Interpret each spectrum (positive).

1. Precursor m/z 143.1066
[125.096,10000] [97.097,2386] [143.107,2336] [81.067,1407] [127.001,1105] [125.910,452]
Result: Likely formula C8H14O2 ([M+H]+, ion C8H15O2+). (p = 0.97). tR 3.3 min.
Structure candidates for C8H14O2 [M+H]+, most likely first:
  CCCC1CCCC(=O)O1, p=25%
  gamma-Octanolactone, CCCCC1CCC(=O)O1, p=4%
  5-methyl-2-methylidenecyclohexane-1,3-diol, C=C1C(O)CC(C)CC1O, p=3%
  other, p=68%
Annotated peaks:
  m/z 125.096 C8H13O+ (H2O lost)
  m/z 143.107 precursor

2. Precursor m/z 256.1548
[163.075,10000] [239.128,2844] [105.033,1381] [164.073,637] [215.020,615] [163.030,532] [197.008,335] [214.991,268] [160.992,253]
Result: Likely formula C13H18O4 ([M+NH4]+, ion C13H22NO4+). Likely class: Benzene and substituted derivatives. (p = 0.94). tR 4.0 min.
Structure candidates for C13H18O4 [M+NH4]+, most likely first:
  1-(2-hydroxypropoxy)propan-2-yl benzoate, CC(O)COCC(C)OC(=O)c1ccccc1, p=28%
  1-(1-hydroxypropan-2-yloxy)propan-2-yl benzoate, CC(CO)OCC(C)OC(=O)c1ccccc1, p=9%
  2-(2-hydroxypropoxy)propyl benzoate, CC(O)COC(C)COC(=O)c1ccccc1, p=7%
  2-(1-hydroxypropan-2-yloxy)propyl benzoate, CC(CO)OC(C)COC(=O)c1ccccc1, p=3%
  other, p=53%
Annotated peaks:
  m/z 105.033 C7H5O+
  m/z 163.075 C10H11O2+ (C3H11NO2 lost)
  m/z 239.128 C13H19O4+ (NH3 lost)

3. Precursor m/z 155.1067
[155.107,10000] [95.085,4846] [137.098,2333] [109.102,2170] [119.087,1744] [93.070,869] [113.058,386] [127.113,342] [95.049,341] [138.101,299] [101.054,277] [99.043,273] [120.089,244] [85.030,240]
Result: Likely formula C9H14O2 ([M+H]+, ion C9H15O2+). (p = 0.89). tR 3.5 min.
Structure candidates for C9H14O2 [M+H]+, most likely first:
  5-pent-1-enyloxolan-2-one, CCCC=CC1CCC(=O)O1, p=14%
  5-(3-methylbut-1-enyl)oxolan-2-one, CC(C)C=CC1CCC(=O)O1, p=4%
  other, p=82%
Annotated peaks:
  m/z 93.070 C7H9+ (C2H6O2 lost)
  m/z 95.049 C6H7O+ (C3H8O lost)
  m/z 95.085 C7H11+ (C2H4O2 lost)
  m/z 99.043 C5H7O2+ (C4H8 lost)
  m/z 109.102 C8H13+ (CH2O2 lost)
  m/z 119.087 C9H11+ (2 H2O lost)
  m/z 127.113 C8H15O+ (CO lost)
  m/z 137.098 C9H13O+ (H2O lost)
  m/z 155.107 precursor

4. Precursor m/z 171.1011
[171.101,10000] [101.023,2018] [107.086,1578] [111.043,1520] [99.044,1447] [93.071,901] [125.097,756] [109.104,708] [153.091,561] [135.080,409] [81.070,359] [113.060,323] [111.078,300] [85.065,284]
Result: Composition C9H15O3+; not identified further. (p = 1.00). tR 4.0 min.
Annotated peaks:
  m/z 81.070 C6H9+ (C3H6O3 lost)
  m/z 85.065 C5H9O+ (C4H6O2 lost)
  m/z 93.071 C7H9+ (C2H6O3 lost)
  m/z 99.044 C5H7O2+ (C4H8O lost)
  m/z 101.023 C4H5O3+ (C5H10 lost)
  m/z 107.086 C8H11+ (CH2O2 + H2O lost)
  m/z 111.043 C6H7O2+ (C3H8O lost)
  m/z 113.060 C6H9O2+ (C3H6O lost)
  m/z 125.097 C8H13O+ (CH2O2 lost)
  m/z 135.080 C9H11O+ (2 H2O lost)
  m/z 153.091 C9H13O2+ (H2O lost)
  m/z 171.101 precursor

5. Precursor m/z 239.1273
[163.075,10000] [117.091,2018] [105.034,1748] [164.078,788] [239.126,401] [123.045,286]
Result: Likely formula C13H18O4 ([M+H]+, ion C13H19O4+). Likely class: Benzene and substituted derivatives. (p = 0.99). tR 4.1 min.
Structure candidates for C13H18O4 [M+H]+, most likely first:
  1-(2-hydroxypropoxy)propan-2-yl benzoate, CC(O)COCC(C)OC(=O)c1ccccc1, p=30%
  3-(3-hydroxypropoxy)propyl benzoate, O=C(OCCCOCCCO)c1ccccc1, p=12%
  2-(2-hydroxypropoxy)propyl benzoate, CC(O)COC(C)COC(=O)c1ccccc1, p=6%
  1-(1-hydroxypropan-2-yloxy)propan-2-yl benzoate, CC(CO)OCC(C)OC(=O)c1ccccc1, p=6%
  2-(1-hydroxypropan-2-yloxy)propyl benzoate, CC(CO)OC(C)COC(=O)c1ccccc1, p=3%
  other, p=43%
Annotated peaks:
  m/z 105.034 C7H5O+
  m/z 117.091 C6H13O2+
  m/z 163.075 C10H11O2+ (C3H8O2 lost)
  m/z 239.126 precursor

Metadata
Organism or sample type: Homo sapiens
MS platform: maXis
Material: skin swab
Treatment: decomposition of donor body outdoors
Method: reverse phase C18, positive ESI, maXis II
Clinical group: deceased
Extract: 80% methanol
Project: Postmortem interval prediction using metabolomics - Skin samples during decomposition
